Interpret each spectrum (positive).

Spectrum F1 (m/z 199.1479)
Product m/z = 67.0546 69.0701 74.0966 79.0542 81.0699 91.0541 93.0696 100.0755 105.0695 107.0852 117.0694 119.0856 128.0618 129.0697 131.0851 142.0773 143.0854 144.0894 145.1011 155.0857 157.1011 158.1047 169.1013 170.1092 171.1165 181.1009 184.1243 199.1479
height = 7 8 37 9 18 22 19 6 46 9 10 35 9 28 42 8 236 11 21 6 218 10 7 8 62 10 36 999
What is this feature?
The ion is C15H19+. RT 271 s.
Assigned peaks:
- 81.0699 C6H9+
- 91.0541 C7H7+
- 93.0696 C7H9+
- 105.0695 C8H9+
- 117.0694 C9H9+
- 119.0856 C9H11+
- 129.0697 C10H9+
- 131.0851 C10H11+
- 143.0854 C11H11+
- 145.1011 C11H13+
- 157.1011 C12H13+
- 171.1165 C13H15+
- 184.1243 C14H16+•
- 199.1479 C15H19+ (precursor)

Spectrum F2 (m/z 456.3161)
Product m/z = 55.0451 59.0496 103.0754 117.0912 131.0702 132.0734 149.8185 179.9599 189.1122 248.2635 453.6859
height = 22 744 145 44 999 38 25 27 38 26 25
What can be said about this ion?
C21H46NO9+; most likely C21H42O9 as [M+NH4]+. No structure assigned. RT 257 s.
Assigned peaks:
- 59.0496 C3H7O+
- 103.0754 C5H11O2+
- 117.0912 C6H13O2+
- 131.0702 C6H11O3+
Possible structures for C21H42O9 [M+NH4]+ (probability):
- CC(O)COC(C)COC(C)COC(C)COC(C)COC(C)COC(C)C(=O)O (in silico) (0.15)
- CC(O)COC(C)COC(C)COC(C)COC(C)COC(C)COCCC(=O)O (0.05)
- something else (0.80)

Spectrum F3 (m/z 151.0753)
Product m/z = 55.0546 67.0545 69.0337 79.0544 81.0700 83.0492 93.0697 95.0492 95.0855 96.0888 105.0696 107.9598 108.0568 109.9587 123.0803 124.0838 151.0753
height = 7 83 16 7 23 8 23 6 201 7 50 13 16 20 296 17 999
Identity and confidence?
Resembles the [M+H]+ spectrum of 4-Methylcatechol (Cc1ccc(O)c(O)c1, m/z 125.0597); the precursor differs by +C2H2. (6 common, 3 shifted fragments) Formula C9H10O2, [M+H]+. Most simply C2H2 more (two carbons and a double bond), position undetermined. The formula is firmer than the structure. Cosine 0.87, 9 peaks. RT 257 s.
Assigned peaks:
- 55.0546 C4H7+
- 67.0545 C5H7+
- 69.0337 C4H5O+
- 79.0544 C6H7+
- 81.0700 C6H9+
- 83.0492 C5H7O+
- 93.0697 C7H9+
- 95.0492 C6H7O+
- 95.0855 C7H11+
- 105.0696 C8H9+
- 123.0803 C8H11O+
- 151.0753 C9H11O2+ (precursor)

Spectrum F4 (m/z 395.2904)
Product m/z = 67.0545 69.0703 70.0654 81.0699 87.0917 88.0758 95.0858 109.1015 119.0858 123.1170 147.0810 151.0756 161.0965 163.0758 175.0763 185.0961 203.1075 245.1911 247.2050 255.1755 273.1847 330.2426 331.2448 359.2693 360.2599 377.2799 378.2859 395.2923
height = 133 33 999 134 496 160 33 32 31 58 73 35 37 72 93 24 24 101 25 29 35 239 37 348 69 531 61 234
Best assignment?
C22H39N2O4+; most likely C22H38N2O4 as [M+H]+. No structure assigned. RT 270 s.
Assigned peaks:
- 67.0545 C5H7+
- 70.0654 C4H8N+
- 81.0699 C6H9+
- 87.0917 C4H11N2+
- 88.0758 C4H10NO+
- 123.1170 C9H15+
- 147.0810 C10H11O+
- 163.0758 C10H11O2+
- 330.2426 C21H32NO2+
- 359.2693 C22H35N2O2+
- 377.2799 C22H37N2O3+
- 395.2923 C22H39N2O4+ (precursor)

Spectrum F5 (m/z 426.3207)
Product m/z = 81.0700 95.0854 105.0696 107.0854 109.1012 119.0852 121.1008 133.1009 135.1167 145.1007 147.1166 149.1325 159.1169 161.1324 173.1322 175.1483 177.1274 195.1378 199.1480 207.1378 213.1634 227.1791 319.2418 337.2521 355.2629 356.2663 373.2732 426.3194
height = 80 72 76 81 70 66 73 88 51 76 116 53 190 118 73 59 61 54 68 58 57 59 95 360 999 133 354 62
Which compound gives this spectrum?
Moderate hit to cholic acid, CC(CCC(=O)O)C1CCC2C3C(O)CC4CC(O)CCC4(C)C3CC(O)C12C; C24H40O5 as [M+NH4]+. The formula is firmer than the structure. RT 272 s.
Assigned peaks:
- 81.0700 C6H9+
- 95.0854 C7H11+
- 105.0696 C8H9+
- 107.0854 C8H11+
- 109.1012 C8H13+
- 119.0852 C9H11+
- 121.1008 C9H13+
- 133.1009 C10H13+
- 135.1167 C10H15+
- 145.1007 C11H13+
- 147.1166 C11H15+
- 149.1325 C11H17+
- 159.1169 C12H15+
- 161.1324 C12H17+
- 173.1322 C13H17+
- 175.1483 C13H19+
- 199.1480 C15H19+
- 207.1378 C13H19O2+
- 213.1634 C16H21+
- 227.1791 C17H23+
- 337.2521 C24H33O+
- 355.2629 C24H35O2+
- 373.2732 C24H37O3+
- 426.3194 C24H44NO5+ (precursor)

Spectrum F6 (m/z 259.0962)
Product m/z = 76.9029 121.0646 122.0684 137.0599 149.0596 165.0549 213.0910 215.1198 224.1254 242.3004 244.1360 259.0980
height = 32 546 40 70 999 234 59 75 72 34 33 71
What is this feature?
The ion is C15H15O4+. Class: Stilbenes. RT 267 s.
Assigned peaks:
- 121.0646 C8H9O+
- 137.0599 C8H9O2+
- 149.0596 C9H9O2+
- 165.0549 C9H9O3+
- 213.0910 C14H13O2+
- 259.0980 C15H15O4+ (precursor)

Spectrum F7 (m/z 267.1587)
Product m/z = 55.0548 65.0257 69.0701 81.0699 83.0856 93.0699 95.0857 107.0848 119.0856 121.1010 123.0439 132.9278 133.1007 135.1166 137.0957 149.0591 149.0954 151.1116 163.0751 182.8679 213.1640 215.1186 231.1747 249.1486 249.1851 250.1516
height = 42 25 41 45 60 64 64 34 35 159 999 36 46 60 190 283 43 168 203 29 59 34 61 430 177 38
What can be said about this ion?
The ion is C15H23O4+. RT 267 s.
Assigned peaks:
- 55.0548 C4H7+
- 69.0701 C5H9+
- 81.0699 C6H9+
- 83.0856 C6H11+
- 93.0699 C7H9+
- 95.0857 C7H11+
- 121.1010 C9H13+
- 123.0439 C7H7O2+
- 133.1007 C10H13+
- 135.1166 C10H15+
- 137.0957 C9H13O+
- 149.0591 C9H9O2+
- 149.0954 C10H13O+
- 151.1116 C10H15O+
- 163.0751 C10H11O2+
- 249.1486 C15H21O3+

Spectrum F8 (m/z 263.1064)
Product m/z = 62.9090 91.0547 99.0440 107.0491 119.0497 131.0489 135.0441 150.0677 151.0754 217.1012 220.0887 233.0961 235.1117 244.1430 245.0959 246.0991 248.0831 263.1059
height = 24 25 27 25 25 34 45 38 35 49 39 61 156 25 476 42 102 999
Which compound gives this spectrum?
The ion is C18H15O2+. RT 257 s.
Assigned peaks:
- 91.0547 C7H7+
- 99.0440 C5H7O2+
- 107.0491 C7H7O+
- 119.0497 C8H7O+
- 131.0489 C9H7O+
- 135.0441 C8H7O2+
- 217.1012 C17H13+
- 233.0961 C17H13O+
- 235.1117 C17H15O+
- 245.0959 C18H13O+
- 248.0831 C17H12O2+•
- 263.1059 C18H15O2+ (precursor)

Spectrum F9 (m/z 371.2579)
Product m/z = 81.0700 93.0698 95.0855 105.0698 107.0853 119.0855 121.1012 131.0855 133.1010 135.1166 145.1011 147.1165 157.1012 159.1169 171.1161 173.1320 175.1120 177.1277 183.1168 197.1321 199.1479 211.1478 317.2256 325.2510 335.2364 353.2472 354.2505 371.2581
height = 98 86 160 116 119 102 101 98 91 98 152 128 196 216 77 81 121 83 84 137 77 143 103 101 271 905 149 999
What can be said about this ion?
The ion is C24H35O3+. Class: Steroids and steroid derivatives. RT 258 s.
Assigned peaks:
- 81.0700 C6H9+
- 93.0698 C7H9+
- 95.0855 C7H11+
- 105.0698 C8H9+
- 107.0853 C8H11+
- 119.0855 C9H11+
- 121.1012 C9H13+
- 131.0855 C10H11+
- 133.1010 C10H13+
- 135.1166 C10H15+
- 145.1011 C11H13+
- 147.1165 C11H15+
- 157.1012 C12H13+
- 159.1169 C12H15+
- 171.1161 C13H15+
- 173.1320 C13H17+
- 175.1120 C12H15O+
- 177.1277 C12H17O+
- 183.1168 C14H15+
- 197.1321 C15H17+
- 199.1479 C15H19+
- 211.1478 C16H19+
- 317.2256 C24H29+
- 335.2364 C24H31O+
- 353.2472 C24H33O2+
- 371.2581 C24H35O3+ (precursor)

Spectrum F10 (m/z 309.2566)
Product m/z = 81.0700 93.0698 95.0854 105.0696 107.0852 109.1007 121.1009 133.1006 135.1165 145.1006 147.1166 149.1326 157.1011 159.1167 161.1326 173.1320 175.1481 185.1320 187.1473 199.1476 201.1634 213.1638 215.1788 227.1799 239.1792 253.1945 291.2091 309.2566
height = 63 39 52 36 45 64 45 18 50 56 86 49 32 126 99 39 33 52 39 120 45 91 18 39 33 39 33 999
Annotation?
The ion is C23H33+. Another ion of the same compound would help confirm this. RT 272 s.
Assigned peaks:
- 81.0700 C6H9+
- 93.0698 C7H9+
- 95.0854 C7H11+
- 105.0696 C8H9+
- 107.0852 C8H11+
- 109.1007 C8H13+
- 121.1009 C9H13+
- 133.1006 C10H13+
- 135.1165 C10H15+
- 145.1006 C11H13+
- 147.1166 C11H15+
- 149.1326 C11H17+
- 157.1011 C12H13+
- 159.1167 C12H15+
- 161.1326 C12H17+
- 173.1320 C13H17+
- 175.1481 C13H19+
- 185.1320 C14H17+
- 187.1473 C14H19+
- 199.1476 C15H19+
- 201.1634 C15H21+
- 213.1638 C16H21+
- 215.1788 C16H23+
- 227.1799 C17H23+
- 239.1792 C18H23+
- 253.1945 C19H25+
- 309.2566 C23H33+ (precursor)

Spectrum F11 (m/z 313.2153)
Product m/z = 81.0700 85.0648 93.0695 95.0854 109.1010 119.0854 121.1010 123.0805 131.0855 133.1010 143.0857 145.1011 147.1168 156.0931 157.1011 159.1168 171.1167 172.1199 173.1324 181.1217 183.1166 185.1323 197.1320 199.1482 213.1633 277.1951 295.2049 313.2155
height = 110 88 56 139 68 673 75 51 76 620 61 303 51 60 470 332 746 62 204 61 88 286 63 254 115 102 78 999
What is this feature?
Ion formula probably C21H29O2+. RT 271 s.
Assigned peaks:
- 81.0700 C6H9+
- 85.0648 C5H9O+
- 93.0695 C7H9+
- 95.0854 C7H11+
- 109.1010 C8H13+
- 119.0854 C9H11+
- 121.1010 C9H13+
- 123.0805 C8H11O+
- 131.0855 C10H11+
- 133.1010 C10H13+
- 143.0857 C11H11+
- 145.1011 C11H13+
- 147.1168 C11H15+
- 157.1011 C12H13+
- 159.1168 C12H15+
- 171.1167 C13H15+
- 173.1324 C13H17+
- 181.1217 C11H17O2+
- 183.1166 C14H15+
- 185.1323 C14H17+
- 197.1320 C15H17+
- 199.1482 C15H19+
- 213.1633 C16H21+
- 277.1951 C21H25+
- 295.2049 C21H27O+
- 313.2155 C21H29O2+ (precursor)

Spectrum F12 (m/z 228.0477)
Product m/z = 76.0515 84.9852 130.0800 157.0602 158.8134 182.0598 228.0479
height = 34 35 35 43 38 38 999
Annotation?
Unassigned. RT 269 s.

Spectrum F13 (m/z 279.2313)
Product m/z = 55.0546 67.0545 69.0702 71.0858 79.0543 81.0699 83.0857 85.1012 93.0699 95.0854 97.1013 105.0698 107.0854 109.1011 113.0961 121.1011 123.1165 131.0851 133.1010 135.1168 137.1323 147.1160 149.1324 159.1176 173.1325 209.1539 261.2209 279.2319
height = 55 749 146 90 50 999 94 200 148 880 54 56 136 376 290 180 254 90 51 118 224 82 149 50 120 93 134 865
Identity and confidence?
The ion is C18H31O2+. Class: Fatty Acyls. RT 276 s.
Assigned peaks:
- 55.0546 C4H7+
- 67.0545 C5H7+
- 69.0702 C5H9+
- 71.0858 C5H11+
- 79.0543 C6H7+
- 81.0699 C6H9+
- 83.0857 C6H11+
- 85.1012 C6H13+
- 93.0699 C7H9+
- 95.0854 C7H11+
- 97.1013 C7H13+
- 105.0698 C8H9+
- 107.0854 C8H11+
- 109.1011 C8H13+
- 113.0961 C7H13O+
- 121.1011 C9H13+
- 123.1165 C9H15+
- 131.0851 C10H11+
- 133.1010 C10H13+
- 135.1168 C10H15+
- 137.1323 C10H17+
- 147.1160 C11H15+
- 149.1324 C11H17+
- 209.1539 C13H21O2+
- 261.2209 C18H29O+
- 279.2319 C18H31O2+ (precursor)

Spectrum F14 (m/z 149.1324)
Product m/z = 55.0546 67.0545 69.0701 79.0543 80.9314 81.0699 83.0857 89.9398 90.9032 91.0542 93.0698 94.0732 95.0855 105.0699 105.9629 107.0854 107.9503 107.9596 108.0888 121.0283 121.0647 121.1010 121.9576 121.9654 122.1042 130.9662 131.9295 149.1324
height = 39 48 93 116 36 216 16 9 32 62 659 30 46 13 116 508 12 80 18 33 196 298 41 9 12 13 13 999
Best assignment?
The ion is C11H17+. RT 266 s.
Assigned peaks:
- 55.0546 C4H7+
- 67.0545 C5H7+
- 69.0701 C5H9+
- 79.0543 C6H7+
- 81.0699 C6H9+
- 91.0542 C7H7+
- 93.0698 C7H9+
- 95.0855 C7H11+
- 107.0854 C8H11+
- 121.1010 C9H13+
- 149.1324 C11H17+ (precursor)

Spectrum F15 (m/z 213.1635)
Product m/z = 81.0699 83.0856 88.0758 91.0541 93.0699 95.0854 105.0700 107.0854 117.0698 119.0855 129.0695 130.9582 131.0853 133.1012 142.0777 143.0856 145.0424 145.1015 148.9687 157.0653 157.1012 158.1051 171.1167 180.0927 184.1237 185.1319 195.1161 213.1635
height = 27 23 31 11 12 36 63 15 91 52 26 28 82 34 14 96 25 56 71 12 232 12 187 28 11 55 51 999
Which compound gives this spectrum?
The ion is C16H21+. Possibly formed in the source. RT 272 s.
Assigned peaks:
- 81.0699 C6H9+
- 83.0856 C6H11+
- 91.0541 C7H7+
- 93.0699 C7H9+
- 95.0854 C7H11+
- 105.0700 C8H9+
- 107.0854 C8H11+
- 117.0698 C9H9+
- 119.0855 C9H11+
- 129.0695 C10H9+
- 131.0853 C10H11+
- 133.1012 C10H13+
- 143.0856 C11H11+
- 145.1015 C11H13+
- 157.1012 C12H13+
- 171.1167 C13H15+
- 185.1319 C14H17+
- 213.1635 C16H21+ (precursor)

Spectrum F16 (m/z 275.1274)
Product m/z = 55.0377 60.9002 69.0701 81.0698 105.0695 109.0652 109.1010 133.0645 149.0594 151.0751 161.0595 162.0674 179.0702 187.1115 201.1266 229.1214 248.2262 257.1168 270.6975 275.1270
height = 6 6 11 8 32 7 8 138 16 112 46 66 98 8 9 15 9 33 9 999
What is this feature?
The ion is C16H19O4+. RT 267 s.
Assigned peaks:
- 69.0701 C5H9+
- 81.0698 C6H9+
- 105.0695 C8H9+
- 109.0652 C7H9O+
- 109.1010 C8H13+
- 133.0645 C9H9O+
- 149.0594 C9H9O2+
- 151.0751 C9H11O2+
- 161.0595 C10H9O2+
- 162.0674 C10H10O2+•
- 179.0702 C10H11O3+
- 187.1115 C13H15O+
- 201.1266 C14H17O+
- 229.1214 C15H17O2+
- 257.1168 C16H17O3+
- 275.1270 C16H19O4+ (precursor)

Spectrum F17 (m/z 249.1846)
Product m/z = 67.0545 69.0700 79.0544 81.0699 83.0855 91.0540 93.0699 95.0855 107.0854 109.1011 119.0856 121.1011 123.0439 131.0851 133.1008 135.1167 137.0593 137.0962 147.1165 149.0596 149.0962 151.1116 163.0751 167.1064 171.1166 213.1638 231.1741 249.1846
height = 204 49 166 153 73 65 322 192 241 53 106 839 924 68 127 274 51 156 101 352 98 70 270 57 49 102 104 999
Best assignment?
The ion is C16H25O2+. RT 267 s.
Assigned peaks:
- 67.0545 C5H7+
- 69.0700 C5H9+
- 79.0544 C6H7+
- 81.0699 C6H9+
- 83.0855 C6H11+
- 91.0540 C7H7+
- 93.0699 C7H9+
- 95.0855 C7H11+
- 107.0854 C8H11+
- 109.1011 C8H13+
- 119.0856 C9H11+
- 121.1011 C9H13+
- 123.0439 C7H7O2+
- 131.0851 C10H11+
- 133.1008 C10H13+
- 135.1167 C10H15+
- 137.0593 C8H9O2+
- 137.0962 C9H13O+
- 147.1165 C11H15+
- 149.0596 C9H9O2+
- 149.0962 C10H13O+
- 151.1116 C10H15O+
- 163.0751 C10H11O2+
- 167.1064 C10H15O2+
- 171.1166 C13H15+
- 213.1638 C16H21+
- 231.1741 C16H23O+
- 249.1846 C16H25O2+ (precursor)

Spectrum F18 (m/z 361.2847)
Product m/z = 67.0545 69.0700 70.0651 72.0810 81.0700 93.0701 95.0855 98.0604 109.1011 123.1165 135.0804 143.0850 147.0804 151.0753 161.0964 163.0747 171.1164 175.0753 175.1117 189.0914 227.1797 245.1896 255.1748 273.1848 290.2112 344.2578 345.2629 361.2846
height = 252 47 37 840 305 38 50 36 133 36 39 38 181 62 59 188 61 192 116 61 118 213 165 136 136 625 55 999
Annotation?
The ion is C22H37N2O2+. RT 277 s.
Assigned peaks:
- 67.0545 C5H7+
- 69.0700 C5H9+
- 70.0651 C4H8N+
- 72.0810 C4H10N+
- 81.0700 C6H9+
- 93.0701 C7H9+
- 95.0855 C7H11+
- 98.0604 C5H8NO+
- 109.1011 C8H13+
- 123.1165 C9H15+
- 135.0804 C9H11O+
- 143.0850 C11H11+
- 147.0804 C10H11O+
- 151.0753 C9H11O2+
- 161.0964 C11H13O+
- 163.0747 C10H11O2+
- 171.1164 C13H15+
- 175.0753 C11H11O2+
- 175.1117 C12H15O+
- 189.0914 C12H13O2+
- 227.1797 C17H23+
- 245.1896 C17H25O+
- 273.1848 C18H25O2+
- 290.2112 C18H28NO2+
- 344.2578 C22H34NO2+
- 361.2846 C22H37N2O2+ (precursor)

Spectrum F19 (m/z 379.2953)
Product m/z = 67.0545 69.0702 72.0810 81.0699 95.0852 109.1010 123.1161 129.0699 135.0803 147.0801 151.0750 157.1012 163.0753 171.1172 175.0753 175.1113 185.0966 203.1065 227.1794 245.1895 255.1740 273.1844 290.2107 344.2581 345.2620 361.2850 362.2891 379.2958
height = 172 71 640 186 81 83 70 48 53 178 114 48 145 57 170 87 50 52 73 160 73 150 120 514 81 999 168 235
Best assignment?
C22H39N2O3+; most likely C22H38N2O3 as [M+H]+. No structure assigned. RT 275 s.
Assigned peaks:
- 67.0545 C5H7+
- 69.0702 C5H9+
- 72.0810 C4H10N+
- 81.0699 C6H9+
- 95.0852 C7H11+
- 109.1010 C8H13+
- 123.1161 C9H15+
- 129.0699 C10H9+
- 135.0803 C9H11O+
- 147.0801 C10H11O+
- 151.0750 C9H11O2+
- 157.1012 C12H13+
- 163.0753 C10H11O2+
- 171.1172 C13H15+
- 175.0753 C11H11O2+
- 175.1113 C12H15O+
- 185.0966 C13H13O+
- 203.1065 C13H15O2+
- 245.1895 C17H25O+
- 290.2107 C18H28NO2+
- 344.2581 C22H34NO2+
- 361.2850 C22H37N2O2+
- 379.2958 C22H39N2O3+ (precursor)

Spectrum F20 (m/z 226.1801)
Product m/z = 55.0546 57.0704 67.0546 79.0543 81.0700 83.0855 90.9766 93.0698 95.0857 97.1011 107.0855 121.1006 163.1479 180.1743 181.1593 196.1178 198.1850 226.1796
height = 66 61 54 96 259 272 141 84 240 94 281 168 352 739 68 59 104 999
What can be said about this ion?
The ion is C13H24NO2+. RT 260 s.
Assigned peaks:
- 55.0546 C4H7+
- 57.0704 C4H9+
- 67.0546 C5H7+
- 79.0543 C6H7+
- 81.0700 C6H9+
- 83.0855 C6H11+
- 93.0698 C7H9+
- 95.0857 C7H11+
- 97.1011 C7H13+
- 107.0855 C8H11+
- 121.1006 C9H13+
- 163.1479 C12H19+
- 180.1743 C12H22N+
- 181.1593 C12H21O+
- 198.1850 C12H24NO+
- 226.1796 C13H24NO2+ (precursor)

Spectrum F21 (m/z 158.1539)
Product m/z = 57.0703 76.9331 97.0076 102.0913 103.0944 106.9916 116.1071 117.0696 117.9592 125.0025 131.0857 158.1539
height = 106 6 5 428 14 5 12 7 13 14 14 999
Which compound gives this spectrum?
C9H20NO+; most likely C9H19NO as [M+H]+. No structure assigned. RT 276 s.
Assigned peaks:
- 57.0703 C4H9+
- 102.0913 C5H12NO+
- 158.1539 C9H20NO+ (precursor)

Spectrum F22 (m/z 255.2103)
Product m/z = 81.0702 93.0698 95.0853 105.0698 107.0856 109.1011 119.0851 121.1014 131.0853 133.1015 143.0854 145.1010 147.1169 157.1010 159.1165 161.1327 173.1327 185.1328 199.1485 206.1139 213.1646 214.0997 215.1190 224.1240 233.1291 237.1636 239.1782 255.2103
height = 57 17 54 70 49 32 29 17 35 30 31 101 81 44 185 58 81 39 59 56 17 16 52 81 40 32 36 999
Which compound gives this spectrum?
The ion is C19H27+. RT 272 s.
Assigned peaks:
- 81.0702 C6H9+
- 93.0698 C7H9+
- 95.0853 C7H11+
- 105.0698 C8H9+
- 107.0856 C8H11+
- 109.1011 C8H13+
- 119.0851 C9H11+
- 121.1014 C9H13+
- 131.0853 C10H11+
- 133.1015 C10H13+
- 143.0854 C11H11+
- 145.1010 C11H13+
- 147.1169 C11H15+
- 157.1010 C12H13+
- 159.1165 C12H15+
- 161.1327 C12H17+
- 173.1327 C13H17+
- 185.1328 C14H17+
- 199.1485 C15H19+
- 213.1646 C16H21+
- 255.2103 C19H27+ (precursor)
Possible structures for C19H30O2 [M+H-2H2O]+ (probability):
- Androsterone, CC12CCC3C(CCC4CC(O)CCC43C)C1CCC2=O (0.12)
- CC12C=CCC1C1C(O)CC3CC(O)CCC3(C)C1CC2 (0.06)
- something else (0.82)

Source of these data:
Organism: Rattus
MS platform: Q Exactive
Preparation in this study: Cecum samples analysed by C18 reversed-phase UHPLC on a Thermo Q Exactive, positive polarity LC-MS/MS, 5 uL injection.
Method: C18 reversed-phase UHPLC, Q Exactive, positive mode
Material: cecum
Title: SEED - Rat Cecum
